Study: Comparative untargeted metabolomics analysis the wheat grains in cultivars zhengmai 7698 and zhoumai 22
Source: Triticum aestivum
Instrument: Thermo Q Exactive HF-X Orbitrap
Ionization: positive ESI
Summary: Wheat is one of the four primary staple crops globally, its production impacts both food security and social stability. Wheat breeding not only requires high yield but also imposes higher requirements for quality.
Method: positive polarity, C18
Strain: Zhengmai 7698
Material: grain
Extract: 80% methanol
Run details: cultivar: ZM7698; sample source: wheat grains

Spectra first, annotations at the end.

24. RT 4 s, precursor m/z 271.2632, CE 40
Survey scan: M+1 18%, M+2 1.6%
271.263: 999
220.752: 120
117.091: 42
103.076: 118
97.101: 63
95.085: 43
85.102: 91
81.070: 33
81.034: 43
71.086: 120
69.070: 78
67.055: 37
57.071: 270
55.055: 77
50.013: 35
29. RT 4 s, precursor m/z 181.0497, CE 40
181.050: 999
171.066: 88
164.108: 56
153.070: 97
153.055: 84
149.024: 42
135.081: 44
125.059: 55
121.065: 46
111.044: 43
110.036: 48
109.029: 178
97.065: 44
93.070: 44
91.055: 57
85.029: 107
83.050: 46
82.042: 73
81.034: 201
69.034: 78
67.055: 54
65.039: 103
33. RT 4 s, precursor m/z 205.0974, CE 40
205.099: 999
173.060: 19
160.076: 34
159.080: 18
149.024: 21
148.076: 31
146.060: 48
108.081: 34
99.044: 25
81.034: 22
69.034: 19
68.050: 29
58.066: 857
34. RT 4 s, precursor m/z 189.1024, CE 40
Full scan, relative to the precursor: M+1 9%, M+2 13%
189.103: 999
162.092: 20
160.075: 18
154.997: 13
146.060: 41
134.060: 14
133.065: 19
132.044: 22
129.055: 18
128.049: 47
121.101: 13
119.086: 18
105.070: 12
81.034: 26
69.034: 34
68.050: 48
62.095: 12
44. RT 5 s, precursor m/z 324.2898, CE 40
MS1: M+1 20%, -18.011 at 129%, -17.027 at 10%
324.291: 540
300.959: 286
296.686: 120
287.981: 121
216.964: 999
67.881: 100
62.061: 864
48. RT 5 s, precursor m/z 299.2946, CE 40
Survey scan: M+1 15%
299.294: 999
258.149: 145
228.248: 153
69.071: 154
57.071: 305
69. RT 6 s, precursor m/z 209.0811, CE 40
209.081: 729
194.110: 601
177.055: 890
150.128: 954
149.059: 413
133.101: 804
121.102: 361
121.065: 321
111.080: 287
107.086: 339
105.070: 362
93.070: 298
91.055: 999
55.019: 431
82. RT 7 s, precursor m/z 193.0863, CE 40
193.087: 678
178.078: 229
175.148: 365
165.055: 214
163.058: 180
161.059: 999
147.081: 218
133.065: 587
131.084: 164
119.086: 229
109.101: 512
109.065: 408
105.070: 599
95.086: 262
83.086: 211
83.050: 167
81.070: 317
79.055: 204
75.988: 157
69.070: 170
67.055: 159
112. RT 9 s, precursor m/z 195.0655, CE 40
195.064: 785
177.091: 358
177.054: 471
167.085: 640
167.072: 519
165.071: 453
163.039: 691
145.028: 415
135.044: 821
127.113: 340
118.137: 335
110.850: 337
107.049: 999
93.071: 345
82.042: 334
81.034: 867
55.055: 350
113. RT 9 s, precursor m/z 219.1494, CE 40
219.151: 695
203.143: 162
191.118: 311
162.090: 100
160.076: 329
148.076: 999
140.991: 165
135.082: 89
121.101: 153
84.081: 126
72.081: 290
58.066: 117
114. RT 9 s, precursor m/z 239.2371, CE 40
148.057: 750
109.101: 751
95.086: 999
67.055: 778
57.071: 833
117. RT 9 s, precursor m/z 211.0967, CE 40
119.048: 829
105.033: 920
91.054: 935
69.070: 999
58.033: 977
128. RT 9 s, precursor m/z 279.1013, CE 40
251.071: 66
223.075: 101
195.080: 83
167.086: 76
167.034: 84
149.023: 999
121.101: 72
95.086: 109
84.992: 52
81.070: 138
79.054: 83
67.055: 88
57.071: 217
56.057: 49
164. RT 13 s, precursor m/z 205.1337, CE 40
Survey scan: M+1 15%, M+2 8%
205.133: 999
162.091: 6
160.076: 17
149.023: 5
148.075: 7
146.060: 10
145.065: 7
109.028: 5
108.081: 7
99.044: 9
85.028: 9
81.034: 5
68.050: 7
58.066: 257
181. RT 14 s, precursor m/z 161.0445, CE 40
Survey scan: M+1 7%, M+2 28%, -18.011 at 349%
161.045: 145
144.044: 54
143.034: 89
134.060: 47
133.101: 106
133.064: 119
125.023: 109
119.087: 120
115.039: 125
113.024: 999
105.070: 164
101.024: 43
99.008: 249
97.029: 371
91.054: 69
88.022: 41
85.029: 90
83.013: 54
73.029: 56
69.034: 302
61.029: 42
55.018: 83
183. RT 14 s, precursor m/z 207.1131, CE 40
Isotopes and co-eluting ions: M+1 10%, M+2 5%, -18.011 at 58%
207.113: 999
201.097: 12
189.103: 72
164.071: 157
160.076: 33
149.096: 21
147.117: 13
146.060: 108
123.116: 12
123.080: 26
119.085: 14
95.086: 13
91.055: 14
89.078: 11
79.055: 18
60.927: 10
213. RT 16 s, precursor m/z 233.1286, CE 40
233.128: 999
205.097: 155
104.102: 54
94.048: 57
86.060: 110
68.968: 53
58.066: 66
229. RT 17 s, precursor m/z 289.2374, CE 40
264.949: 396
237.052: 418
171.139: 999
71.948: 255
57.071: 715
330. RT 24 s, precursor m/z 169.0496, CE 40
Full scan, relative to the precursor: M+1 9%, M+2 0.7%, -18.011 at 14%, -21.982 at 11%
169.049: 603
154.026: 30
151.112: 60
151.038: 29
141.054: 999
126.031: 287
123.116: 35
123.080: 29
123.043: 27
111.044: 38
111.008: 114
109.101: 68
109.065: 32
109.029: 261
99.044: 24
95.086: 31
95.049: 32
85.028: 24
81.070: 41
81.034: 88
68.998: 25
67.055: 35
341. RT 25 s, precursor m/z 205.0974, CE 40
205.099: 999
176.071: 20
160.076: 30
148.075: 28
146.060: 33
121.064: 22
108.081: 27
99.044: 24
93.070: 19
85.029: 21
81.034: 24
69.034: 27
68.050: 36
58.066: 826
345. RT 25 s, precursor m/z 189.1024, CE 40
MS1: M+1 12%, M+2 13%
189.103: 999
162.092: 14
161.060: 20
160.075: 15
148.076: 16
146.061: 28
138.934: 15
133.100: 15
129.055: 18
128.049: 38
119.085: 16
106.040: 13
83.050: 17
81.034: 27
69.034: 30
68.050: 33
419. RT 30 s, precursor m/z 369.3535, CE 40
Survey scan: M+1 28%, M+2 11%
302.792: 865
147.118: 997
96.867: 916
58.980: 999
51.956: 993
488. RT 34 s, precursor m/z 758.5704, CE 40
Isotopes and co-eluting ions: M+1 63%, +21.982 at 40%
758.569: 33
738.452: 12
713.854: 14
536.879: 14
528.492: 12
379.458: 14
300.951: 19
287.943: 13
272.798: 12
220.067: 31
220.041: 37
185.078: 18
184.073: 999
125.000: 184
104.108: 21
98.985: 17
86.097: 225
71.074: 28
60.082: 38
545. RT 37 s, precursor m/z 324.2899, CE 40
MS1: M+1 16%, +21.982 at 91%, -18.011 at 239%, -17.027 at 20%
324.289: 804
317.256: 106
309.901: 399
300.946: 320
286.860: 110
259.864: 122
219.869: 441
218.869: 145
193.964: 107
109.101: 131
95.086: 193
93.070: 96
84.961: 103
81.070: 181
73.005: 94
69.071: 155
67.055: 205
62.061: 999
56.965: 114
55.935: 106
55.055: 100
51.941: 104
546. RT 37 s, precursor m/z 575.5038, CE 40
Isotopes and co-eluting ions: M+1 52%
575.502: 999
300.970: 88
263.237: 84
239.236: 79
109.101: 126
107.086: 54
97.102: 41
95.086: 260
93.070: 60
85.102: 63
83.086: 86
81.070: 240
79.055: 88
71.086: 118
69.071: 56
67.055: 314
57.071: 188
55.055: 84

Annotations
24 (271.2632): Likely formula C17H34O2 ([M+H]+, ion C17H35O2+). Class: Fatty Acyls.
Peaks: 55.055 C4H7+; 57.071 C4H9+; 67.055 C5H7+; 69.070 C5H9+; 71.086 C5H11+; 81.070 C6H9+; 85.102 C6H13+; 95.085 C7H11+; 97.101 C7H13+; 103.076 C5H11O2+; 117.091 C6H13O2+; 271.263 C17H35O2+ precursor
29 (181.0497): Composition C9H9O4+; not identified further. Estimated probability 1.00.
Peaks: 65.039 C5H5+; 67.055 C5H7+; 69.034 C4H5O+; 81.034 C5H5O+; 83.050 C5H7O+ (loss of C4H2O3); 85.029 C4H5O2+ (loss of C5H4O2); 91.055 C7H7+ (loss of C2H2O4); 93.070 C7H9+ (loss of C2O4); 97.065 C6H9O+ (loss of C3O3); 109.029 C6H5O2+ (loss of C3H4O2); 110.036 C6H6O2+•; 111.044 C6H7O2+ (loss of C3H2O2); 125.059 C7H9O2+ (loss of C2O2); 149.024 C8H5O3+ (loss of CH4O); 153.055 C8H9O3+ (loss of CO); 181.050 C9H9O4+ precursor
33 (205.0974): Composition C11H13N2O2+; not identified further.
Peaks: 58.066 C3H8N+; 108.081 C7H10N+ (loss of C4H3NO2); 146.060 C9H8NO+ (loss of C2H5NO); 205.099 C11H13N2O2+ precursor
34 (189.1024): Ion formula probably C11H13N2O+. Estimated probability 0.83.
Peaks: 68.050 C4H6N+; 69.034 C4H5O+; 81.034 C5H5O+; 105.070 C8H9+ (loss of C3H4N2O); 119.086 C9H11+ (loss of C2H2N2O); 121.101 C9H13+ (loss of C2N2O); 128.049 C9H6N+ (loss of C2H7NO); 132.044 C8H6NO+ (loss of C3H7N); 133.065 C9H9O+ (loss of C2H4N2); 134.060 C8H8NO+ (loss of C3H5N); 146.060 C9H8NO+ (loss of C2H5N); 162.092 C10H12NO+ (loss of HCN); 189.103 C11H13N2O+ precursor
44 (324.2898): NAE 18:2, C20H37NO2, [M+H]+; N-acylethanolamine by its class-specific fragments.
Peaks: 62.061 C2H8NO+; 324.291 C20H38NO2+ precursor
48 (299.2946): Composition C19H39O2+; not identified further.
Candidates for C19H38O2 [M+H]+, with the chance of each: Methyl stearate, CCCCCCCCCCCCCCCCCC(=O)OC 0.34; pristanate, CC(C)CCCC(C)CCCC(C)CCCC(C)C(=O)O 0.14; FA 19:0, CCCCCCCCCCCCCCCCCCC(=O)O 0.13; not listed 0.39
Peaks: 57.071 C4H9+; 69.071 C5H9+; 299.294 C19H39O2+ precursor
69 (209.0811): Composition C11H13O4+; not identified further.
Candidates for C11H12O4 [M+H]+, with the chance of each: Sinapaldehyde, COc1cc(C=CC=O)cc(OC)c1O 0.06; Methyl ferulate, COC(=O)C=Cc1ccc(O)c(OC)c1 0.05; not listed 0.89
Peaks: 55.019 C3H3O+; 91.055 C7H7+; 93.070 C7H9+; 105.070 C8H9+; 107.086 C8H11+; 111.080 C7H11O+ (loss of C4H2O3); 121.065 C8H9O+ (loss of C3H4O3); 121.102 C9H13+ (loss of C2O4); 149.059 C9H9O2+ (loss of C2H4O2); 177.055 C10H9O3+ (loss of CH4O); 209.081 C11H13O4+ precursor
82 (193.0863): Composition C11H13O3+; not identified further.
Candidates for C11H12O3 [M+H]+, with the chance of each: methyl 4-methoxycinnamate, COC(=O)C=Cc1ccc(OC)cc1 0.30; not listed 0.70
Peaks: 67.055 C5H7+; 69.070 C5H9+; 79.055 C6H7+; 81.070 C6H9+; 83.050 C5H7O+; 95.086 C7H11+ (loss of C4H2O3); 105.070 C8H9+ (loss of C3H4O3); 109.065 C7H9O+ (loss of C4H4O2); 109.101 C8H13+ (loss of C3O3); 119.086 C9H11+ (loss of C2H2O3); 133.065 C9H9O+ (loss of C2H4O2); 147.081 C10H11O+ (loss of CH2O2); 161.059 C10H9O2+ (loss of CH4O); 165.055 C9H9O3+ (loss of C2H4); 193.087 C11H13O3+ precursor
112 (195.0655): Composition C10H11O4+; not identified further. Estimated probability 1.00.
Candidates for C10H10O4 [M+H]+, with the chance of each: Methyl 2,5-dihydroxycinnamate, COC(=O)C=Cc1cc(O)ccc1O 0.11; Methyl caffeate, COC(=O)C=Cc1ccc(O)c(O)c1 0.04; not listed 0.85
Peaks: 55.055 C4H7+; 81.034 C5H5O+; 93.071 C7H9+; 107.049 C7H7O+ (loss of C3H4O3); 135.044 C8H7O2+ (loss of C2H4O2); 145.028 C9H5O2+ (loss of CH6O2); 163.039 C9H7O3+ (loss of CH4O); 167.072 C9H11O3+ (loss of CO); 177.054 C10H9O3+ (loss of H2O); 195.064 C10H11O4+ precursor
113 (219.1494): Likely formula C13H18N2O ([M+H]+, ion C13H19N2O+). Estimated probability 0.93.
Candidates for C13H18N2O [M+H]+, with the chance of each: CCN1CC2CC(C1)c1cccc(=O)n1C2 0.10; not listed 0.90
Peaks: 58.066 C3H8N+; 72.081 C4H10N+; 84.081 C5H10N+; 121.101 C9H13+ (loss of C4H6N2O); 148.076 C9H10NO+ (loss of C4H9N); 160.076 C10H10NO+ (loss of C3H9N); 191.118 C11H15N2O+ (loss of C2H4); 219.151 C13H19N2O+ precursor
114 (239.2371): Composition C16H31O+; not identified further. Estimated probability 1.00.
Peaks: 57.071 C4H9+; 67.055 C5H7+; 95.086 C7H11+; 109.101 C8H13+
117 (211.0967): Composition C11H15O4+; not identified further. Estimated probability 0.94.
Candidates for C11H14O4 [M+H]+, with the chance of each: Dimethyl carbate, COC(=O)C1C2C=CC(C2)C1C(=O)OC 0.41; dimethyl non-2-en-4-ynedioate, COC(=O)C=CC#CCCCC(=O)OC 0.13; 2,4-dihydroxy-3-methoxy-1-phenylbutan-1-one, COC(CO)C(O)C(=O)c1ccccc1 0.03; not listed 0.43
Peaks: 69.070 C5H9+; 91.054 C7H7+; 105.033 C7H5O+
128 (279.1013): Composition C18H15O3+; not identified further.
Peaks: 67.055 C5H7+; 79.054 C6H7+; 81.070 C6H9+; 84.992 C3HO3+; 149.023 C8H5O3+; 167.086 C13H11+; 195.080 C14H11O+ (loss of C4H4O2); 223.075 C15H11O2+ (loss of C3H4O); 251.071 C16H11O3+ (loss of C2H4)
164 (205.1337): Likely formula C12H16N2O ([M+H]+, ion C12H17N2O+).
Candidates for C12H16N2O [M+H]+, with the chance of each: N-Methylcytisine, CN1CC2CC(C1)c1cccc(=O)n1C2 0.48; not listed 0.52
Peaks: 58.066 C3H8N+; 160.076 C10H10NO+ (loss of C2H7N); 205.133 C12H17N2O+ precursor
181 (161.0445): Composition C6H9O5+; not identified further.
Peaks: 55.018 C3H3O+; 61.029 C2H5O2+; 69.034 C4H5O+ (loss of C2H4O4); 73.029 C3H5O2+ (loss of C3H4O3); 83.013 C4H3O2+ (loss of C2H6O3); 85.029 C4H5O2+ (loss of C2H4O3); 97.029 C5H5O2+ (loss of CH2O2 + H2O); 99.008 C4H3O3+ (loss of C2H6O2); 101.024 C4H5O3+ (loss of C2H4O2); 113.024 C5H5O3+ (loss of CH4O2); 115.039 C5H7O3+ (loss of CH2O2); 125.023 C6H5O3+ (loss of 2 H2O); 143.034 C6H7O4+ (loss of H2O); 161.045 C6H9O5+ precursor
183 (207.1131): Likely formula C11H14N2O2 ([M+H]+, ion C11H15N2O2+). Estimated probability 0.97.
Peaks: 79.055 C6H7+; 91.055 C7H7+; 95.086 C7H11+; 119.085 C9H11+ (loss of C2H4N2O2); 123.080 C8H11O+ (loss of C3H4N2O); 146.060 C9H8NO+ (loss of C2H7NO); 149.096 C10H13O+ (loss of CH2N2O); 160.076 C10H10NO+ (loss of CH5NO); 164.071 C9H10NO2+ (loss of C2H5N); 189.103 C11H13N2O+ (loss of H2O); 207.113 C11H15N2O2+ precursor
213 (233.1286): Composition C13H17N2O2+; not identified further. Estimated probability 0.98.
Peaks: 58.066 C3H8N+; 86.060 C4H8NO+; 205.097 C11H13N2O2+ (loss of C2H4); 233.128 C13H17N2O2+ precursor
229 (289.2374): Composition C16H33O4+; not identified further. Estimated probability 0.94.
Candidates for C16H32O4 [M+H]+, with the chance of each: 2-(2-butoxyethoxy)ethyl octanoate, CCCCCCCC(=O)OCCOCCOCCCC 0.28; 2-(2-butoxyethoxy)ethyl 2-ethyl-4-methylpentanoate, CCCCOCCOCCOC(=O)C(CC)CC(C)C 0.05; Diethylene glycol monolaurate, CCCCCCCCCCCC(=O)OCCOCCO 0.03; not listed 0.64
Peaks: 57.071 C4H9+; 171.139 C10H19O2+
330 (169.0496): Likely formula C8H8O4 ([M+H]+, ion C8H9O4+). Estimated probability 0.82.
Candidates for C8H8O4 [M+H]+, with the chance of each: 2,6-Dimethoxyquinone, COC1=CC(=O)C=C(OC)C1=O 0.30; 2,5-Dimethoxy-1,4-benzoquinone, COC1=CC(=O)C(OC)=CC1=O 0.17; 4,5-dimethoxycyclohexa-3,5-diene-1,2-dione, COC1=CC(=O)C(=O)C=C1OC 0.09; 3,5-dimethoxycyclohexa-3,5-diene-1,2-dione, COC1=CC(=O)C(=O)C(OC)=C1 0.05; not listed 0.39
Peaks: 81.034 C5H5O+ (loss of C3H4O3); 81.070 C6H9+ (loss of C2O4); 109.029 C6H5O2+ (loss of C2H4O2); 111.008 C5H3O3+ (loss of C3H6O); 126.031 C6H6O3+•; 141.054 C7H9O3+ (loss of CO); 169.049 C8H9O4+ precursor
341 (205.0974): Composition C11H13N2O2+; not identified further.
Peaks: 58.066 C3H8N+; 68.050 C4H6N+; 205.099 C11H13N2O2+ precursor
345 (189.1024): Ion formula probably C11H13N2O+. Estimated probability 0.83.
Peaks: 68.050 C4H6N+; 69.034 C4H5O+; 81.034 C5H5O+; 83.050 C5H7O+; 119.085 C9H11+ (loss of C2H2N2O); 128.049 C9H6N+ (loss of C2H7NO); 146.061 C9H8NO+ (loss of C2H5N); 148.076 C9H10NO+ (loss of C2H3N); 160.075 C10H10NO+ (loss of CH3N); 162.092 C10H12NO+ (loss of HCN); 189.103 C11H13N2O+ precursor
419 (369.3535): Not annotated.
488 (758.5704): PC 34:2, C42H80NO8P, [M+H]+; phosphatidylcholine by its class-specific fragments.
Peaks: 86.097 C5H12N+; 125.000 C2H6O4P+; 184.073 C5H15NO4P+; 758.569 C42H81NO8P+ precursor
545 (324.2899): Level 3: NAE 18:2 | C20H37NO2 | [M+H]+.
Peaks: 55.055 C4H7+; 62.061 C2H8NO+; 67.055 C5H7+; 69.071 C5H9+; 81.070 C6H9+; 93.070 C7H9+; 95.086 C7H11+; 109.101 C8H13+; 324.289 C20H38NO2+ precursor
546 (575.5038): Likely formula C37H68O5 ([M+H-H2O]+, ion C37H67O4+). Estimated probability 0.92.
Peaks: 55.055 C4H7+; 57.071 C4H9+; 67.055 C5H7+; 69.071 C5H9+; 71.086 C5H11+; 79.055 C6H7+; 81.070 C6H9+; 83.086 C6H11+; 85.102 C6H13+; 93.070 C7H9+; 95.086 C7H11+; 97.102 C7H13+; 107.086 C8H11+; 109.101 C8H13+; 263.237 C18H31O+; 575.502 C37H67O4+ precursor
